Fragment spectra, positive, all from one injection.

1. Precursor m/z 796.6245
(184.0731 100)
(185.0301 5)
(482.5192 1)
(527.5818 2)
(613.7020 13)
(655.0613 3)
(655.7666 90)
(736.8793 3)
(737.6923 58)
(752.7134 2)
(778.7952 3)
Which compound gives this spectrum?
[M+H]+ of PC O-38:4, C46H86NO7P (rule-based lipid annotation). Elutes at 3599 s.
Peaks: 184.0731 C5H15NO4P+

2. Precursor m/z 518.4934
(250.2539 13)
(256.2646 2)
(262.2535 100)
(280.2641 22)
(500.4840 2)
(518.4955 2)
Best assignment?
The ion is C34H64NO2+. Likely class: Sphingolipids. Elutes at 3176 s.
Peaks: 518.4955 precursor; 280.2641 C18H34NO+; 262.2535 C18H32N+; 250.2539 C17H32N+

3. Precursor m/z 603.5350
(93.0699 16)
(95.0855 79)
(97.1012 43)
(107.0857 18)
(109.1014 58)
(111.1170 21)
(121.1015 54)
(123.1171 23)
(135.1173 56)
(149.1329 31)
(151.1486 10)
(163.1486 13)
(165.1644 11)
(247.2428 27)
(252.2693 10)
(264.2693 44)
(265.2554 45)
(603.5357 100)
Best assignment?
The ion is C39H71O4+. Elutes at 3694 s.
Peaks: 603.5357 precursor; 247.2428 C18H31+; 165.1644 C12H21+; 163.1486 C12H19+; 151.1486 C11H19+; 149.1329 C11H17+; 135.1173 C10H15+; 123.1171 C9H15+; 121.1015 C9H13+; 111.1170 C8H15+; 109.1014 C8H13+; 107.0857 C8H11+; 97.1012 C7H13+; 95.0855 C7H11+; 93.0699 C7H9+

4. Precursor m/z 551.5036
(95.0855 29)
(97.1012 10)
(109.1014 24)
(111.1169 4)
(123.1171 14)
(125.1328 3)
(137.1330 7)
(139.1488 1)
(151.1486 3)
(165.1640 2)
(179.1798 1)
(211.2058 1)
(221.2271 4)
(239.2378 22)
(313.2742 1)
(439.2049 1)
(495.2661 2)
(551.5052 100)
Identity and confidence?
The ion is C35H67O4+. Elutes at 3660 s.
Peaks: 551.5052 precursor; 239.2378 C16H31O+; 221.2271 C16H29+; 165.1640 C12H21+; 151.1486 C11H19+; 137.1330 C10H17+; 125.1328 C9H17+; 123.1171 C9H15+; 111.1169 C8H15+; 109.1014 C8H13+; 97.1012 C7H13+; 95.0855 C7H11+

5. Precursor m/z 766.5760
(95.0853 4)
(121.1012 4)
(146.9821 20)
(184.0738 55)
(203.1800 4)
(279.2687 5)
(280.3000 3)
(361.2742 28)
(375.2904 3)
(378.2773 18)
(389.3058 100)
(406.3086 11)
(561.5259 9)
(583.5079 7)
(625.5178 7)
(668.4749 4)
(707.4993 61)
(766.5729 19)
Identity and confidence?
The ion is C44H81NO7P+. Likely class: Glycerophospholipids. Elutes at 3587 s.
Peaks: 766.5729 precursor; 707.4993 C41H72O7P+ (C3H9N lost); 583.5079 C39H67O3+; 561.5259 C37H69O3+; 406.3086 C21H45NO4P+; 389.3058 C25H41O3+; 378.2773 C19H41NO4P+; 361.2742 C23H37O3+; 279.2687 C19H35O+; 203.1800 C15H23+; 184.0738 C5H15NO4P+

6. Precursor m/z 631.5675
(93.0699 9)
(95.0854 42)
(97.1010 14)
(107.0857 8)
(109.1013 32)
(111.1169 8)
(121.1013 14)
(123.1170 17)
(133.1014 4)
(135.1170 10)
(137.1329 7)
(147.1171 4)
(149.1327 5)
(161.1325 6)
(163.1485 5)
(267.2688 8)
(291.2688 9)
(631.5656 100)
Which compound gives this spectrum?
Tentative composition C41H75O4+. Elutes at 3178 s.
Peaks: 631.5656 precursor; 291.2688 C20H35O+; 267.2688 C18H35O+; 163.1485 C12H19+; 161.1325 C12H17+; 149.1327 C11H17+; 147.1171 C11H15+; 137.1329 C10H17+; 135.1170 C10H15+; 133.1014 C10H13+; 123.1170 C9H15+; 121.1013 C9H13+; 111.1169 C8H15+; 109.1013 C8H13+; 107.0857 C8H11+; 97.1010 C7H13+; 95.0854 C7H11+; 93.0699 C7H9+

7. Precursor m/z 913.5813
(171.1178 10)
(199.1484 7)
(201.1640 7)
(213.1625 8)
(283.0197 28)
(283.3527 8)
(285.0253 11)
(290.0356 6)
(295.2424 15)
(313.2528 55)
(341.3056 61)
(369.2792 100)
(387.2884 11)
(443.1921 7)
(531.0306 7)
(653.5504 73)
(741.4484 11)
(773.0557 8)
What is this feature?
C49H86O13P+; most likely C49H85O13P as [M+H]+. No structure assigned. Elutes at 2984 s.
Peaks: 387.2884 C25H39O3+; 369.2792 C25H37O2+; 341.3056 C21H41O3+; 313.2528 C22H33O+; 295.2424 C22H31+; 285.0253 C11H9O9+; 201.1640 C15H21+; 199.1484 C15H19+; 171.1178 C13H15+

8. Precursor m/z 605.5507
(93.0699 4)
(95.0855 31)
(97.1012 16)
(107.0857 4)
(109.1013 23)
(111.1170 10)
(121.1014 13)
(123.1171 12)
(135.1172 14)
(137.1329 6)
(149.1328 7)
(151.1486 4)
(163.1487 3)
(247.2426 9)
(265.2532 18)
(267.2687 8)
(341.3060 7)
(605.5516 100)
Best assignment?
The ion is C39H73O4+. Elutes at 3185 s.
Peaks: 605.5516 precursor; 341.3060 C21H41O3+; 267.2687 C18H35O+; 265.2532 C18H33O+; 247.2426 C18H31+; 163.1487 C12H19+; 151.1486 C11H19+; 149.1328 C11H17+; 137.1329 C10H17+; 135.1172 C10H15+; 123.1171 C9H15+; 121.1014 C9H13+; 111.1170 C8H15+; 109.1013 C8H13+; 107.0857 C8H11+; 97.1012 C7H13+; 95.0855 C7H11+; 93.0699 C7H9+

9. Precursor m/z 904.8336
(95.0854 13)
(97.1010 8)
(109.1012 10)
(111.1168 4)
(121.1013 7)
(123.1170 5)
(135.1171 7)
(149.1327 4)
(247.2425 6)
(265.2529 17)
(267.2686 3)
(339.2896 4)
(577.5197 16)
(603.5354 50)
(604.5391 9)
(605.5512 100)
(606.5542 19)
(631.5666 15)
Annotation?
[M+NH4]+ of TG 54:2, C57H106O6 (rule-based lipid annotation). Elutes at 4327 s.
Peaks: 631.5666 C41H75O4+; 605.5512 C39H73O4+; 603.5354 C39H71O4+; 577.5197 C37H69O4+; 265.2529 C18H33O+; 247.2425 C18H31+; 149.1327 C11H17+; 135.1171 C10H15+; 123.1170 C9H15+; 121.1013 C9H13+; 111.1168 C8H15+; 109.1012 C8H13+; 97.1010 C7H13+; 95.0854 C7H11+

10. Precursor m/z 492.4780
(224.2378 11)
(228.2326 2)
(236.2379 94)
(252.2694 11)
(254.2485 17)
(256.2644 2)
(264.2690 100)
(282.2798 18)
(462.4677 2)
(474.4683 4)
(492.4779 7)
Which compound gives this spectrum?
Fragments are those of a ceramide. Mass fits Cer 32:1;O2, C32H63NO3, as [M+H-H2O]+. Sum composition; the individual chains are not resolved. Elutes at 3134 s.
Peaks: 492.4779 precursor; 282.2798 C18H36NO+; 264.2690 C18H34N+; 254.2485 C16H32NO+; 252.2694 C17H34N+; 236.2379 C16H30N+; 224.2378 C15H30N+

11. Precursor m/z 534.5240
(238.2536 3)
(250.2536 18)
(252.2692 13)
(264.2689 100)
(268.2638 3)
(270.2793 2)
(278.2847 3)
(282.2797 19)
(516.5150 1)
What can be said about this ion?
Level 3: Cer 18:1;O2/17:0 | C35H69NO3 | [M+H-H2O]+. Double-bond positions are not determined. Elutes at 3445 s.
Peaks: 282.2797 C18H36NO+; 264.2689 C18H34N+; 252.2692 C17H34N+; 250.2536 C17H32N+

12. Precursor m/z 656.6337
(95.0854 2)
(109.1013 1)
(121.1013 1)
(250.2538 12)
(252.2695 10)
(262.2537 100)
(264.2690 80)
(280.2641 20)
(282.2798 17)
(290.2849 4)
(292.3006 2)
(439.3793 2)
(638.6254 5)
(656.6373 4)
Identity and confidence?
[M+H-H2O]+ of Cer 44:3;O2, C44H83NO3 (rule-based lipid annotation). Elutes at 3855 s.
Peaks: 656.6373 precursor; 638.6254 C44H80NO+ (H2O lost); 282.2798 C18H36NO+; 280.2641 C18H34NO+; 264.2690 C18H34N+; 262.2537 C18H32N+; 252.2695 C17H34N+; 250.2538 C17H32N+

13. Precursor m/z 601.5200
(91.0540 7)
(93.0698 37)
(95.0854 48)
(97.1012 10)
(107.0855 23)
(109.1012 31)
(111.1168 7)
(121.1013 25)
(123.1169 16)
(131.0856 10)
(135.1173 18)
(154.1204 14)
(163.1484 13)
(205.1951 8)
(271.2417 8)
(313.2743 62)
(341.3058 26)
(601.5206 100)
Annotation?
The ion is C39H69O4+. Elutes at 2840 s.
Peaks: 601.5206 precursor; 341.3058 C21H41O3+; 313.2743 C19H37O3+; 271.2417 C20H31+; 205.1951 C15H25+; 163.1484 C12H19+; 135.1173 C10H15+; 131.0856 C10H11+; 123.1169 C9H15+; 121.1013 C9H13+; 111.1168 C8H15+; 109.1012 C8H13+; 107.0855 C8H11+; 97.1012 C7H13+; 95.0854 C7H11+; 93.0698 C7H9+; 91.0540 C7H7+

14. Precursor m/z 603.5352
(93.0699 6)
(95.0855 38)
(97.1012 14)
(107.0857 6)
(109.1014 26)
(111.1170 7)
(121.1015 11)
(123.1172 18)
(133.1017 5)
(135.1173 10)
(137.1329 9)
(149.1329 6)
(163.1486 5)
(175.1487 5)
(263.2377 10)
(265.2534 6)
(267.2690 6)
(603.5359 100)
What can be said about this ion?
C39H71O4+; most likely C39H72O5 as [M+H-H2O]+. No structure assigned. Elutes at 2962 s.
Peaks: 603.5359 precursor; 267.2690 C18H35O+; 265.2534 C18H33O+; 263.2377 C18H31O+; 175.1487 C13H19+; 163.1486 C12H19+; 149.1329 C11H17+; 137.1329 C10H17+; 135.1173 C10H15+; 133.1017 C10H13+; 123.1172 C9H15+; 121.1015 C9H13+; 111.1170 C8H15+; 109.1014 C8H13+; 107.0857 C8H11+; 97.1012 C7H13+; 95.0855 C7H11+; 93.0699 C7H9+

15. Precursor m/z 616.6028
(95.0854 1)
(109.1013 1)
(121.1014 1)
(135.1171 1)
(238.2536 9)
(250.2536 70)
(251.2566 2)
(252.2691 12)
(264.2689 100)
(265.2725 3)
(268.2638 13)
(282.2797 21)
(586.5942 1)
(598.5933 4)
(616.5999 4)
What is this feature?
The ion is C41H78NO2+. Elutes at 3771 s.
Peaks: 616.5999 precursor; 282.2797 C18H36NO+; 268.2638 C17H34NO+; 264.2689 C18H34N+; 252.2691 C17H34N+; 250.2536 C17H32N+; 238.2536 C16H32N+

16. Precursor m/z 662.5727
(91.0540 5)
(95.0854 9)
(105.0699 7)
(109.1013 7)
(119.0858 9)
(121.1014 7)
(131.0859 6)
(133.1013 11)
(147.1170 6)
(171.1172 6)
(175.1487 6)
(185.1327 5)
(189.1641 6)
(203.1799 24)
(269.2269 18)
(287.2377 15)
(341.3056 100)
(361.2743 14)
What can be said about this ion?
DG 18:0_20:4, C41H72O5, [M+NH4]+ (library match). Elutes at 3698 s.
Peaks: 361.2743 C23H37O3+; 341.3056 C21H41O3+; 287.2377 C20H31O+; 269.2269 C20H29+; 203.1799 C15H23+; 189.1641 C14H21+; 185.1327 C14H17+; 175.1487 C13H19+; 171.1172 C13H15+; 147.1170 C11H15+; 133.1013 C10H13+; 131.0859 C10H11+; 121.1014 C9H13+; 119.0858 C9H11+; 109.1013 C8H13+; 105.0699 C8H9+; 95.0854 C7H11+; 91.0540 C7H7+

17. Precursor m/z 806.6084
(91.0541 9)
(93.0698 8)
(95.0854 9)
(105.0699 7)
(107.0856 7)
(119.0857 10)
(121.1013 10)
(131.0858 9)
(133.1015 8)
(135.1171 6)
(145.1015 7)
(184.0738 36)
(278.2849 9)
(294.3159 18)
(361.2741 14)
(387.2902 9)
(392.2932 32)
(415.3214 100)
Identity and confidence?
The ion is C47H85NO7P+. Likely class: Glycerophospholipids. Elutes at 3717 s.
Peaks: 415.3214 C27H43O3+; 392.2932 C20H43NO4P+; 387.2902 C25H39O3+; 361.2741 C23H37O3+; 294.3159 C20H40N+; 278.2849 C19H36N+; 184.0738 C5H15NO4P+; 145.1015 C11H13+; 135.1171 C10H15+; 133.1015 C10H13+; 131.0858 C10H11+; 121.1013 C9H13+; 119.0857 C9H11+; 107.0856 C8H11+; 105.0699 C8H9+; 95.0854 C7H11+; 93.0698 C7H9+; 91.0541 C7H7+

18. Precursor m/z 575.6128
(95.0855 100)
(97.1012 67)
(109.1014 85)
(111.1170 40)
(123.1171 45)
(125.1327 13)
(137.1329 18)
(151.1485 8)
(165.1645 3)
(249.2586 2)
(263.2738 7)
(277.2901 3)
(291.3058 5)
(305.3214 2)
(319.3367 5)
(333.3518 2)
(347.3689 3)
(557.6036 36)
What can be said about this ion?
C40H79O+; most likely C40H78O as [M+H]+. No structure assigned. Elutes at 4344 s.
Candidates for C40H78O [M+H]+, with the chance of each: C=C(CCCC(C)CCCC(C)CCCC(C)C)C(CO)CC=C(C)CCCC(C)CCCC(C)CCCC(C)C, p=0.04; CC(=CCC(O)C=C(C)CCCC(C)CCCC(C)CCCC(C)C)CCCC(C)CCCC(C)CCCC(C)C, p=0.04; CCCCCCCCC=CCCCCCCCCCCCCCCCCCCCCCCCCCCCCC(C)=O (in silico), p=0.03; none of these, p=0.89
Peaks: 557.6036 C40H77+ (H2O lost); 319.3367 C23H43+; 291.3058 C21H39+; 263.2738 C19H35+; 151.1485 C11H19+; 137.1329 C10H17+; 125.1327 C9H17+; 123.1171 C9H15+; 111.1170 C8H15+; 109.1014 C8H13+; 97.1012 C7H13+; 95.0855 C7H11+

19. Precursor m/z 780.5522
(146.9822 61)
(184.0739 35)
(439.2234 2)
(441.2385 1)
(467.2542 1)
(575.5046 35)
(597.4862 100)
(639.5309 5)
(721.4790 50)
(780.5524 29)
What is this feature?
The ion is C42H80NNaO8P+. Elutes at 3297 s.
Peaks: 780.5524 precursor; 721.4790 C39H71NaO8P+ (C3H9N lost); 639.5309 C40H72NaO4+; 575.5046 C37H67O4+; 146.9822 C2H5NaO4P+

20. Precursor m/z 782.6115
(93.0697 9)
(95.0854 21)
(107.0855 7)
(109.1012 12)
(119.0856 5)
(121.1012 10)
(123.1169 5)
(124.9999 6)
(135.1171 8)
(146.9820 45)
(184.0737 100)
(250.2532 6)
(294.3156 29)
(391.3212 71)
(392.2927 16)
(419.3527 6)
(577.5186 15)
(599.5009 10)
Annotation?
The ion is C45H85NO7P+. Likely class: Glycerophospholipids. Elutes at 3767 s.
Peaks: 577.5186 C37H69O4+; 419.3527 C27H47O3+; 392.2927 C20H43NO4P+; 391.3212 C25H43O3+; 294.3156 C20H40N+; 250.2532 C17H32N+; 184.0737 C5H15NO4P+; 135.1171 C10H15+; 124.9999 C2H6O4P+; 123.1169 C9H15+; 121.1012 C9H13+; 119.0856 C9H11+; 109.1012 C8H13+; 107.0855 C8H11+; 95.0854 C7H11+; 93.0697 C7H9+

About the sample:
Sample origin: Homo sapiens
MS platform: LTQ Orbitrap Velos
Material: primary lung fibroblasts
Method: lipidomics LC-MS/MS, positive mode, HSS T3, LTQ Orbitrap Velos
Time: 24 h
Treatment: mock infection (no virus)
Study: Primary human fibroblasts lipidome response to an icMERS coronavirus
